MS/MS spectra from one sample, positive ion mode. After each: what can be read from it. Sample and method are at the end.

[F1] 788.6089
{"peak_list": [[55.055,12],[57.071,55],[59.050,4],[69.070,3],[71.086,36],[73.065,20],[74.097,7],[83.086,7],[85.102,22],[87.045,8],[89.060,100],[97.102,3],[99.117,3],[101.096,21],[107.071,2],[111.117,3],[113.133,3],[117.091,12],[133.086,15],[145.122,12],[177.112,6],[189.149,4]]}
Ion C40H86NO13+, likely [M+NH4]+ of C40H82O13; structure open. Likely class: Organooxygen compounds. Estimated probability 0.92. Retention time: 5.7 min.
Fragment ions: 177.112 C8H17O4+; 145.122 C8H17O2+; 133.086 C6H13O3+; 117.091 C6H13O2+; 101.096 C6H13O+; 89.060 C4H9O2+; 87.045 C4H7O2+; 85.102 C6H13+; 83.086 C6H11+; 73.065 C4H9O+; 71.086 C5H11+; 57.071 C4H9+; 55.055 C4H7+
Possible structures for C40H82O13 [M+NH4]+ (probability): 17% CCCCCCCCCCCCOCC(C)OCC(C)OCC(C)OCC(C)OCCOCCOCCOCCOCCOCCOCCOCCO (in silico); 3% CCCCCCCCCCCCCCCCOCCOCCOCCOCCOCCOCCOCCOCCOCCOCCOCCOCCO; 80% other

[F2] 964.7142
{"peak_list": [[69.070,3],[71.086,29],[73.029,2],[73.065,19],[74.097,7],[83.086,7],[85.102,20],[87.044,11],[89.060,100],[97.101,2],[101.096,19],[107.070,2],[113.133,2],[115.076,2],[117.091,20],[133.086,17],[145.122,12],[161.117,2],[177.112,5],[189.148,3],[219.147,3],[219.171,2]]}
Ion C48H102NO17+, likely [M+NH4]+ of C48H98O17; structure open. Estimated probability 0.93. Retention time: 5.6 min.
Fragment ions: 177.112 C8H17O4+; 145.122 C8H17O2+; 133.086 C6H13O3+; 117.091 C6H13O2+; 101.096 C6H13O+; 89.060 C4H9O2+; 87.044 C4H7O2+; 85.102 C6H13+; 83.086 C6H11+; 73.065 C4H9O+; 71.086 C5H11+
Possible structures for C48H98O17 [M+NH4]+ (probability): 30% CCCCCCCCCCCCCCCCOCCOCCOCCOCCOCCOCCOCCOCCOCCOCCOCCOCCOCCOCCOCCOCCO; 70% other

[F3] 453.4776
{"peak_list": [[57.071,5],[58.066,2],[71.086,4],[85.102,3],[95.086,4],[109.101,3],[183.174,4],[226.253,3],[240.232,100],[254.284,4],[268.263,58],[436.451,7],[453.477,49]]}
Ion C29H61N2O+, likely [M+H]+ of C29H60N2O; structure open. Likely class: Fatty Acyls. Estimated probability 0.81. Retention time: 5.2 min.
Fragment ions: 453.477 C29H61N2O+ precursor; 436.451 C29H58NO+ (loss of NH3); 268.263 C17H34NO+; 240.232 C15H30NO+; 183.174 C12H23O+; 95.086 C7H11+; 57.071 C4H9+

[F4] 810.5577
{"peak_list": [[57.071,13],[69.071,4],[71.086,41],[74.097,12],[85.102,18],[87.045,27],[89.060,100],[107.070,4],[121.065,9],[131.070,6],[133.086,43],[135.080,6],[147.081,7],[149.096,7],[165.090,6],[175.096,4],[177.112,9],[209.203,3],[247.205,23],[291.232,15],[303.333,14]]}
Ion C41H80NO14+, likely [M+NH4]+ of C41H76O14; structure open. Likely class: Phenol ethers. Estimated probability 0.93. Retention time: 5.2 min.
Fragment ions: 291.232 C19H31O2+; 177.112 C8H17O4+; 149.096 C10H13O+; 147.081 C10H11O+; 135.080 C9H11O+; 133.086 C6H13O3+; 131.070 C6H11O3+; 121.065 C8H9O+; 107.070 C4H11O3+; 89.060 C4H9O2+; 87.045 C4H7O2+; 85.102 C6H13+; 71.086 C5H11+; 69.071 C5H9+; 57.071 C4H9+
Possible structures for C41H76O14 [M+NH4]+ (probability): 46% CCCCCCCCCc1ccc(OCCOCCOCCOCCOCCOCCOCCOCCOCCOCCOCCOCCOCCO)cc1; 7% CCCCCCC(C)(C)c1ccc(OCCOCCOCCOCCOCCOCCOCCOCCOCCOCCOCCOCCOCCO)cc1; 5% CCC(C)CCC(CC)c1ccc(OCCOCCOCCOCCOCCOCCOCCOCCOCCOCCOCCOCCOCCO)cc1; 4% CCCCCC(C)(CC)c1ccc(OCCOCCOCCOCCOCCOCCOCCOCCOCCOCCOCCOCCOCCO)cc1; 38% other

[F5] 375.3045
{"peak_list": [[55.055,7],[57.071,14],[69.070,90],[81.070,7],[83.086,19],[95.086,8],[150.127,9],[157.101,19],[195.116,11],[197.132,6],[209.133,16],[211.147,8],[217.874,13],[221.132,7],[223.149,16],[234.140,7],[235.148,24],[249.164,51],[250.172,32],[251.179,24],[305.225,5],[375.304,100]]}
Ion formula C28H39+; adduct and structure open. Estimated probability 1.00. Retention time: 5.3 min.
Fragment ions: 375.304 C28H39+ precursor; 251.179 C19H23+; 250.172 C19H22+•; 249.164 C19H21+; 235.148 C18H19+; 223.149 C17H19+; 209.133 C16H17+; 197.132 C15H17+; 195.116 C15H15+; 157.101 C12H13+; 95.086 C7H11+; 83.086 C6H11+; 81.070 C6H9+; 69.070 C5H9+; 57.071 C4H9+; 55.055 C4H7+

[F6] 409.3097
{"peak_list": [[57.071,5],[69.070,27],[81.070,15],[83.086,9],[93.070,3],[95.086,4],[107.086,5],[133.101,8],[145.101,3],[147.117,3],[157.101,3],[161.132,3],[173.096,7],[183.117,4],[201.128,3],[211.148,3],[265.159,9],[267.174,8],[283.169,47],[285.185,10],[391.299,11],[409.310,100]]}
Ion formula C28H41O2+; adduct and structure open. Likely class: Steroids and steroid derivatives. Estimated probability 1.00. Retention time: 5.6 min.
Fragment ions: 409.310 C28H41O2+ precursor; 391.299 C28H39O+ (loss of H2O); 285.185 C19H25O2+; 283.169 C19H23O2+; 267.174 C19H23O+; 265.159 C19H21O+; 211.148 C16H19+; 201.128 C14H17O+; 183.117 C14H15+; 173.096 C12H13O+; 161.132 C12H17+; 157.101 C12H13+; 147.117 C11H15+; 145.101 C11H13+; 133.101 C10H13+; 107.086 C8H11+; 95.086 C7H11+; 93.070 C7H9+; 83.086 C6H11+; 81.070 C6H9+; 69.070 C5H9+; 57.071 C4H9+

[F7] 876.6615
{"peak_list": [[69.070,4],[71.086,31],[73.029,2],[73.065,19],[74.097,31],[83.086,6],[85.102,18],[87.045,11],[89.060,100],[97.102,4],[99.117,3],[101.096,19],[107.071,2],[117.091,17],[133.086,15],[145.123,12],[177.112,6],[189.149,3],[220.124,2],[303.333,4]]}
Ion formula C44H94NO15+; adduct and structure open. Likely class: Organooxygen compounds. Estimated probability 0.92. Retention time: 5.6 min.
Fragment ions: 177.112 C8H17O4+; 145.123 C8H17O2+; 133.086 C6H13O3+; 117.091 C6H13O2+; 101.096 C6H13O+; 89.060 C4H9O2+; 87.045 C4H7O2+; 85.102 C6H13+; 83.086 C6H11+; 73.065 C4H9O+; 71.086 C5H11+

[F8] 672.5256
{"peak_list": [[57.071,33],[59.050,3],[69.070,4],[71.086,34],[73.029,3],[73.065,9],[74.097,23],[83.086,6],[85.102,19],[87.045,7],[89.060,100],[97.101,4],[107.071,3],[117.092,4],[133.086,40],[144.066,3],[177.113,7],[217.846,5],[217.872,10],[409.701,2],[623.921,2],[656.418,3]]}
Ion formula C34H74NO11+; adduct and structure open. Likely class: Organooxygen compounds. Estimated probability 0.99. Retention time: 5.5 min.
Fragment ions: 177.113 C8H17O4+; 133.086 C6H13O3+; 117.092 C6H13O2+; 89.060 C4H9O2+; 87.045 C4H7O2+; 85.102 C6H13+; 83.086 C6H11+; 73.065 C4H9O+; 71.086 C5H11+; 69.070 C5H9+; 57.071 C4H9+

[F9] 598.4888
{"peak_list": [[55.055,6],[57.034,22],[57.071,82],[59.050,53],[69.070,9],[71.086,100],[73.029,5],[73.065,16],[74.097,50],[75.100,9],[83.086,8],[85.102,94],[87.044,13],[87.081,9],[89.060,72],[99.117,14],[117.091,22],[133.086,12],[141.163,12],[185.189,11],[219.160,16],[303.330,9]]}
Ion formula C31H68NO9+; adduct and structure open. Likely class: Organooxygen compounds. Estimated probability 0.91. Retention time: 5.5 min.
Fragment ions: 219.160 C11H23O4+; 117.091 C6H13O2+; 99.117 C7H15+; 87.081 C5H11O+; 87.044 C4H7O2+; 85.102 C6H13+; 83.086 C6H11+; 73.065 C4H9O+; 73.029 C3H5O2+; 71.086 C5H11+; 69.070 C5H9+; 59.050 C3H7O+; 57.071 C4H9+; 57.034 C3H5O+; 55.055 C4H7+

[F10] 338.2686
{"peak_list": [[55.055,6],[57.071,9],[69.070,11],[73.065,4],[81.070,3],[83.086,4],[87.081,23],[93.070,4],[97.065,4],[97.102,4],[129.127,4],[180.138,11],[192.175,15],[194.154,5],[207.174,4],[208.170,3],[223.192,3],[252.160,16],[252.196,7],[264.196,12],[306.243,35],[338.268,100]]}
Ion formula C20H36NO3+; adduct and structure open. Estimated probability 1.00. Retention time: 5.5 min.
Fragment ions: 338.268 C20H36NO3+ precursor; 306.243 C19H32NO2+ (loss of CH4O); 264.196 C16H26NO2+ (loss of C4H10O); 252.196 C15H26NO2+ (loss of C5H10O); 252.160 C14H22NO3+ (loss of C6H14); 208.170 C13H22NO+; 207.174 C14H23O+; 194.154 C12H20NO+; 192.175 C13H22N+; 180.138 C11H18NO+; 129.127 C8H17O+; 97.102 C7H13+; 97.065 C6H9O+; 93.070 C7H9+; 87.081 C5H11O+; 83.086 C6H11+; 81.070 C6H9+; 73.065 C4H9O+; 69.070 C5H9+; 57.071 C4H9+; 55.055 C4H7+

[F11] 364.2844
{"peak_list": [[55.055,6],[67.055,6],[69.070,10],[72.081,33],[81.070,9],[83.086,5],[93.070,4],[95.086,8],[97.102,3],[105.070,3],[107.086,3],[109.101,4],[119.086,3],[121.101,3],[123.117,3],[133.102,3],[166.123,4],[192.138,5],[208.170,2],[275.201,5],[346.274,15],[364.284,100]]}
Ion formula C22H38NO3+; adduct and structure open. Estimated probability 1.00. Retention time: 5.5 min.
Fragment ions: 364.284 C22H38NO3+ precursor; 346.274 C22H36NO2+ (loss of H2O); 275.201 C18H27O2+ (loss of C4H11NO); 208.170 C13H22NO+; 192.138 C12H18NO+; 166.123 C10H16NO+; 133.102 C10H13+; 123.117 C9H15+; 121.101 C9H13+; 119.086 C9H11+; 109.101 C8H13+; 107.086 C8H11+; 105.070 C8H9+; 97.102 C7H13+; 95.086 C7H11+; 93.070 C7H9+; 83.086 C6H11+; 81.070 C6H9+; 72.081 C4H10N+; 69.070 C5H9+; 67.055 C5H7+; 55.055 C4H7+

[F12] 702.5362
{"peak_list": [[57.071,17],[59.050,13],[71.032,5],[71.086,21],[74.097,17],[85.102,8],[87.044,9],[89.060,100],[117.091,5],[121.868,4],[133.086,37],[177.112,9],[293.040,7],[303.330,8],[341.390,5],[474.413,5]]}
Ion C35H76NO12+, likely [M+NH4]+ of C35H72O12; structure open. Likely class: Organooxygen compounds. Estimated probability 0.92. Retention time: 5.4 min.
Fragment ions: 177.112 C8H17O4+; 133.086 C6H13O3+; 117.091 C6H13O2+; 89.060 C4H9O2+; 87.044 C4H7O2+; 85.102 C6H13+; 71.086 C5H11+; 59.050 C3H7O+; 57.071 C4H9+
Possible structures for C35H72O12 [M+NH4]+ (probability): 30% CCCCCCCCCCCCCOCCOCCOCCOCCOCCOCCOCCOCCOCCOCCOCCO; 8% CC(C)CCCCCCCCCCOCCOCCOCCOCCOCCOCCOCCOCCOCCOCCOCCO; 62% other

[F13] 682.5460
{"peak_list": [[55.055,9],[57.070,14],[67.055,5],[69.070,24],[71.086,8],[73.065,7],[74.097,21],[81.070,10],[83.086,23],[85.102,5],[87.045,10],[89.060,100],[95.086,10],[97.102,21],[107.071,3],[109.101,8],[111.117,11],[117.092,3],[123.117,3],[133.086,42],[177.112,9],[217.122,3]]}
Ion formula C36H76NO10+; adduct and structure open. Likely class: Organooxygen compounds. Estimated probability 0.91. Retention time: 5.8 min.
Fragment ions: 111.117 C8H15+; 109.101 C8H13+; 97.102 C7H13+; 95.086 C7H11+; 87.045 C4H7O2+; 85.102 C6H13+; 83.086 C6H11+; 81.070 C6H9+; 73.065 C4H9O+; 71.086 C5H11+; 69.070 C5H9+; 67.055 C5H7+; 57.070 C4H9+; 55.055 C4H7+

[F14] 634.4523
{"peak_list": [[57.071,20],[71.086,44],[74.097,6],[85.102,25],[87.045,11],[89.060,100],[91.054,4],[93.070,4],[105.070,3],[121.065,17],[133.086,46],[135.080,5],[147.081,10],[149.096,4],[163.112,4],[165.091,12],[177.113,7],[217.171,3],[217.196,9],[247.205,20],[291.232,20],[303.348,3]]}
Ion formula C33H64NO10+; adduct and structure open. Estimated probability 1.00. Retention time: 5.2 min.
Fragment ions: 291.232 C19H31O2+; 247.205 C17H27O+; 217.196 C16H25+; 177.113 C8H17O4+; 165.091 C10H13O2+; 147.081 C10H11O+; 135.080 C9H11O+; 133.086 C6H13O3+; 121.065 C8H9O+; 89.060 C4H9O2+; 87.045 C4H7O2+; 85.102 C6H13+; 71.086 C5H11+; 57.071 C4H9+

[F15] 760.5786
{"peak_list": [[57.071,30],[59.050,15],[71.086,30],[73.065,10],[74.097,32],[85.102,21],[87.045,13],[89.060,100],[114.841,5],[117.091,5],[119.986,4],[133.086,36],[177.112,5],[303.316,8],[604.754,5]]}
Ion formula C38H82NO13+; adduct and structure open. Likely class: Organooxygen compounds. Estimated probability 0.96. Retention time: 5.5 min.
Fragment ions: 133.086 C6H13O3+; 117.091 C6H13O2+; 89.060 C4H9O2+; 87.045 C4H7O2+; 85.102 C6H13+; 73.065 C4H9O+; 71.086 C5H11+; 59.050 C3H7O+; 57.071 C4H9+

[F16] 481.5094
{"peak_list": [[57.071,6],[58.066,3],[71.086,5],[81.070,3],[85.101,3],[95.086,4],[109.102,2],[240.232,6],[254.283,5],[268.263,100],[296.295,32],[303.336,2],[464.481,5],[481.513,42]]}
Best ion formula, uncertain: C31H65N2O+. Estimated probability 0.76. Retention time: 5.4 min.
Fragment ions: 481.513 C31H65N2O+ precursor; 296.295 C19H38NO+; 268.263 C17H34NO+; 240.232 C15H30NO+; 95.086 C7H11+; 71.086 C5H11+; 57.071 C4H9+

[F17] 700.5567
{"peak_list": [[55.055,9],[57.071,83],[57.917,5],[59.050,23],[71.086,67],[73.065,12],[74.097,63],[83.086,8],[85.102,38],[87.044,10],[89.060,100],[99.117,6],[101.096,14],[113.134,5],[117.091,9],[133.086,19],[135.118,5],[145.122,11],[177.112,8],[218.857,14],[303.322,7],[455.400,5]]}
Ion formula C36H78NO11+; adduct and structure open. Likely class: Organooxygen compounds. Estimated probability 0.98. Retention time: 5.7 min.
Fragment ions: 177.112 C8H17O4+; 145.122 C8H17O2+; 133.086 C6H13O3+; 117.091 C6H13O2+; 101.096 C6H13O+; 99.117 C7H15+; 89.060 C4H9O2+; 87.044 C4H7O2+; 85.102 C6H13+; 83.086 C6H11+; 73.065 C4H9O+; 71.086 C5H11+; 59.050 C3H7O+; 57.071 C4H9+; 55.055 C4H7+

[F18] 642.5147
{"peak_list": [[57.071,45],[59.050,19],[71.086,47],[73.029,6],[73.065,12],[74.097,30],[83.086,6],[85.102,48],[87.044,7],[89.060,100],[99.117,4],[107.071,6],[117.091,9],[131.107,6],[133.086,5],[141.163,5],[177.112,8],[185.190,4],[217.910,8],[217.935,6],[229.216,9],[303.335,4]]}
Ion formula C33H72NO10+; adduct and structure open. Likely class: Organooxygen compounds. Estimated probability 0.98. Retention time: 5.5 min.
Fragment ions: 229.216 C14H29O2+; 177.112 C8H17O4+; 141.163 C10H21+; 133.086 C6H13O3+; 131.107 C7H15O2+; 117.091 C6H13O2+; 107.071 C4H11O3+; 89.060 C4H9O2+; 87.044 C4H7O2+; 85.102 C6H13+; 83.086 C6H11+; 73.065 C4H9O+; 73.029 C3H5O2+; 71.086 C5H11+; 59.050 C3H7O+; 57.071 C4H9+

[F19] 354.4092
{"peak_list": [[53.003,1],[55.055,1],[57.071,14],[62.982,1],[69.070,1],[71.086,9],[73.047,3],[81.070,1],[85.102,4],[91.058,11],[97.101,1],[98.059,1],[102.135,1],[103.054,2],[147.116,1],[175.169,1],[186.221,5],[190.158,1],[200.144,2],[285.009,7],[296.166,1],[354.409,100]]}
Ion formula C24H52N+; adduct and structure open. Likely class: Organonitrogen compounds. Estimated probability 0.97. Retention time: 5.2 min.
Fragment ions: 354.409 C24H52N+ precursor; 186.221 C12H28N+; 97.101 C7H13+; 85.102 C6H13+; 71.086 C5H11+; 69.070 C5H9+; 57.071 C4H9+; 55.055 C4H7+

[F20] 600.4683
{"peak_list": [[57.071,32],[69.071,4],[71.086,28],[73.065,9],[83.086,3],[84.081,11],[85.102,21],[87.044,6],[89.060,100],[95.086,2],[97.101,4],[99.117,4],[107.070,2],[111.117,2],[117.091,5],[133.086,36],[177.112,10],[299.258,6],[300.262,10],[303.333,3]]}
Polidocanol, CCCCCCCCCCCCOCCOCCOCCOCCOCCOCCOCCOCCOCCO or a close isomer (C30H62O10, [M+NH4]+). Likely class: Organooxygen compounds. Estimated probability 0.94. Retention time: 5.3 min.
Fragment ions: 299.258 C18H35O3+; 177.112 C8H17O4+; 133.086 C6H13O3+; 117.091 C6H13O2+; 99.117 C7H15+; 97.101 C7H13+; 89.060 C4H9O2+; 87.044 C4H7O2+; 85.102 C6H13+; 73.065 C4H9O+; 71.086 C5H11+; 57.071 C4H9+
Possible structures for C30H62O10 [M+NH4]+ (probability): 94% Polidocanol, CCCCCCCCCCCCOCCOCCOCCOCCOCCOCCOCCOCCOCCO; 6% other

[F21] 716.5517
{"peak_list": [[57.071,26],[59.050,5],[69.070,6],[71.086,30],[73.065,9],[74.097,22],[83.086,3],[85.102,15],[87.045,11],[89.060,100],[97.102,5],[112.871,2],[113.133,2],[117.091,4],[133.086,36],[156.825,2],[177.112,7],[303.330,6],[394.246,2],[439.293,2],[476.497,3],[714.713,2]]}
Ion formula C36H78NO12+; adduct and structure open. Likely class: Organooxygen compounds. Estimated probability 0.99. Retention time: 5.5 min.
Fragment ions: 177.112 C8H17O4+; 133.086 C6H13O3+; 117.091 C6H13O2+; 97.102 C7H13+; 89.060 C4H9O2+; 87.045 C4H7O2+; 85.102 C6H13+; 73.065 C4H9O+; 71.086 C5H11+; 69.070 C5H9+; 59.050 C3H7O+; 57.071 C4H9+

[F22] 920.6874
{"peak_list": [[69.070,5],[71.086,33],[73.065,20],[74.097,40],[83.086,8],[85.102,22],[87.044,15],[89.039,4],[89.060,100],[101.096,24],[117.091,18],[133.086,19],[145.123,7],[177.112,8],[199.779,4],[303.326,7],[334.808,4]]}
Ion formula C46H98NO16+; adduct and structure open. Estimated probability 0.92. Retention time: 5.6 min.
Fragment ions: 177.112 C8H17O4+; 145.123 C8H17O2+; 133.086 C6H13O3+; 117.091 C6H13O2+; 101.096 C6H13O+; 89.060 C4H9O2+; 89.039 C7H5+; 87.044 C4H7O2+; 85.102 C6H13+; 83.086 C6H11+; 73.065 C4H9O+; 71.086 C5H11+; 69.070 C5H9+

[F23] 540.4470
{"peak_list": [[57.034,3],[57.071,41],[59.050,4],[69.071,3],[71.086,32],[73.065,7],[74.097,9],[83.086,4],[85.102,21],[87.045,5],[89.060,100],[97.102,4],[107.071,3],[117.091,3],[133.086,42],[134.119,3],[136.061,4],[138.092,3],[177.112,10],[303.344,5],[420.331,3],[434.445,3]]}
Ion C28H62NO8+, likely [M+NH4]+ of C28H58O8; structure open. Likely class: Organooxygen compounds. Estimated probability 0.97. Retention time: 5.6 min.
Fragment ions: 87.045 C4H7O2+; 85.102 C6H13+; 73.065 C4H9O+; 71.086 C5H11+; 57.071 C4H9+
Possible structures for C28H58O8 [M+NH4]+ (probability): 48% CCCCCCCCCCCCCCOCCOCCOCCOCCOCCOCCOCCO; 52% other

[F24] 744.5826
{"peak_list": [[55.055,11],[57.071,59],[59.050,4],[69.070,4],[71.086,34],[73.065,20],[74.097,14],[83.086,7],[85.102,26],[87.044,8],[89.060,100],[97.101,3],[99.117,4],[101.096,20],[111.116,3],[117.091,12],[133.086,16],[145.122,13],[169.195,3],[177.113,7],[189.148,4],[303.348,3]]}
Ion C38H82NO12+, likely [M+NH4]+ of C38H78O12; structure open. Likely class: Organooxygen compounds. Estimated probability 0.98. Retention time: 5.7 min.
Fragment ions: 177.113 C8H17O4+; 145.122 C8H17O2+; 133.086 C6H13O3+; 117.091 C6H13O2+; 101.096 C6H13O+; 99.117 C7H15+; 89.060 C4H9O2+; 87.044 C4H7O2+; 85.102 C6H13+; 83.086 C6H11+; 73.065 C4H9O+; 71.086 C5H11+; 69.070 C5H9+; 59.050 C3H7O+; 57.071 C4H9+; 55.055 C4H7+
Possible structures for C38H78O12 [M+NH4]+ (probability): 48% CCCCCCCCCCCCOCCOCCOCCOCCOCCOCCOCCOCCOCCOCCOCCOCCCC; 14% CCCCCCCCCCCCCCCCOCCOCCOCCOCCOCCOCCOCCOCCOCCOCCOCCO; 38% other

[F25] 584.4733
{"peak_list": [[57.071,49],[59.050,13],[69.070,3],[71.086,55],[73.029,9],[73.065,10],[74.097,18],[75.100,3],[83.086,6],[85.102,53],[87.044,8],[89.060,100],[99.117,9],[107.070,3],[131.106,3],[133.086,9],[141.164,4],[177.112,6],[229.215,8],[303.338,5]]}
Ion C30H66NO9+, likely [M+NH4]+ of C30H62O9; structure open. Likely class: Organooxygen compounds. Estimated probability 0.94. Retention time: 5.4 min.
Fragment ions: 177.112 C8H17O4+; 141.164 C10H21+; 133.086 C6H13O3+; 99.117 C7H15+; 89.060 C4H9O2+; 87.044 C4H7O2+; 85.102 C6H13+; 83.086 C6H11+; 73.065 C4H9O+; 73.029 C3H5O2+; 71.086 C5H11+; 59.050 C3H7O+; 57.071 C4H9+
Possible structures for C30H62O9 [M+NH4]+ (probability): 50% CCCCCCCCCCCCCCOCCOCCOCCOCCOCCOCCOCCOCCO; 50% other

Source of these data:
Sample origin: Staphylococcus
Mass spectrometer: Q Exactive HF
Preparation in this study: Butanol extraction of culture supernatant; LC-MS/MS on Q Exactive HF.
Project: Staphylococcus epidermidis antimicrobial peptides and heterologous BGC knockout
